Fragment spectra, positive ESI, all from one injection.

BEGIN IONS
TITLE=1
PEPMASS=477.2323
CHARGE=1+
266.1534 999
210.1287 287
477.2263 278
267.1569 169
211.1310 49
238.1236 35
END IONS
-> C29H33ClN2O2, seen as [M+H]+. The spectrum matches Loperamide, CN(C)C(=O)C(CCN1CCC(O)(c2ccc(Cl)cc2)CC1)(c1ccccc1)c1ccccc1 (MSI level 2). Retention time: 4.7 min.
Peaks:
- 477.2263 C29H34ClN2O2+ precursor
- 266.1534 C18H20NO+ (piece *CCC(C(=O)N(C)C)(c1ccccc1)c1ccccc1)
- 238.1236 C16H16NO+ (piece *C(C(=O)N(C)C)(c1ccccc1)c1ccccc1)
- 210.1287 C15H16N+

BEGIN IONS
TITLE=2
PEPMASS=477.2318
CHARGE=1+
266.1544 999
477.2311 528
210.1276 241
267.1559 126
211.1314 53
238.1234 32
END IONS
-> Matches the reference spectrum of Loperamide. Formula C29H33ClN2O2, ion [M+H]+, structure CN(C)C(=O)C(CCN1CCC(O)(c2ccc(Cl)cc2)CC1)(c1ccccc1)c1ccccc1. Retention time: 4.7 min.
Peaks:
- 477.2311 C29H34ClN2O2+ precursor
- 266.1544 C18H20NO+ (piece *CCC(C(=O)N(C)C)(c1ccccc1)c1ccccc1)
- 238.1234 C16H16NO+ (piece *C(C(=O)N(C)C)(c1ccccc1)c1ccccc1)
- 210.1276 C15H16N+

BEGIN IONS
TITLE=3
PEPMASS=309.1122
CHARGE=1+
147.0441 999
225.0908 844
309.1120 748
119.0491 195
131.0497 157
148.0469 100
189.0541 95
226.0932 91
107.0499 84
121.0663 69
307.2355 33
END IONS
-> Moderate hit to Bisdemethoxycurcumin, O=C(C=Cc1ccc(O)cc1)CC(=O)C=Cc1ccc(O)cc1; C19H16O4 as [M+H]+. The formula is firmer than the structure. The spectrum does not separate it from 5-hydroxy-1,7-bis(4-hydroxyphenyl)hepta-1,4,6-trien-3-one (O=C(C=Cc1ccc(O)cc1)C=C(O)C=Cc1ccc(O)cc1). Retention time: 4.9 min.
Peaks:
- 309.1120 C19H17O4+ precursor
- 225.0908 C15H13O2+ loss of C4H4O2
- 189.0541 C11H9O3+
- 147.0441 C9H7O2+
- 131.0497 C9H7O+
- 119.0491 C8H7O+
- 107.0499 C7H7O+

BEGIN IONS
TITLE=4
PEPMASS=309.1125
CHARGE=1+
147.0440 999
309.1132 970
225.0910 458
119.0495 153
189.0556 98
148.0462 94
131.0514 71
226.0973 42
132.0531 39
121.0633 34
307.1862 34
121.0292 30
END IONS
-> Tentative: Bisdemethoxycurcumin (C19H16O4, [M+H]+), O=C(C=Cc1ccc(O)cc1)CC(=O)C=Cc1ccc(O)cc1, or a close isomer. The isomer 5-hydroxy-1,7-bis(4-hydroxyphenyl)hepta-1,4,6-trien-3-one (O=C(C=Cc1ccc(O)cc1)C=C(O)C=Cc1ccc(O)cc1) fits about as well. Retention time: 4.9 min.
Peaks:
- 309.1132 C19H17O4+ precursor
- 225.0910 C15H13O2+ loss of C4H4O2
- 189.0556 C11H9O3+
- 147.0440 C9H7O2+
- 121.0292 C7H5O2+
- 119.0495 C8H7O+

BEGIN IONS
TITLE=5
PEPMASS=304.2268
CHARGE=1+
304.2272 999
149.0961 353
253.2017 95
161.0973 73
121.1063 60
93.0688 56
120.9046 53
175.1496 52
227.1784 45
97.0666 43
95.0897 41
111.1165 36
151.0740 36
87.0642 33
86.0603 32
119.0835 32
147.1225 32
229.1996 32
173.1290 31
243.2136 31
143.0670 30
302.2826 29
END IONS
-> Composition C19H30NO2+; not identified further. (p = 0.97). Retention time: 4.9 min.
Peaks:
- 304.2272 C19H30NO2+ precursor
- 227.1784 C17H23+ loss of C2H7NO2
- 161.0973 C11H13O+
- 149.0961 C10H13O+
- 111.1165 C8H15+
- 86.0603 C4H8NO+

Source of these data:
Organism or sample type: Homo sapiens
Instrument: maXis impact HD
Preparation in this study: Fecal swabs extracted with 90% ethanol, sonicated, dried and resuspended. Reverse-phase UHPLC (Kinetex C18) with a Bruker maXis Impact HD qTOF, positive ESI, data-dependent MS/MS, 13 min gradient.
Extract: 90% ethanol-water
Material: stool (fecal swab)
Method: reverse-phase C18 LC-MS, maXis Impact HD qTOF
Data set: American Gut Phase 1 - Metabolomics
MassIVE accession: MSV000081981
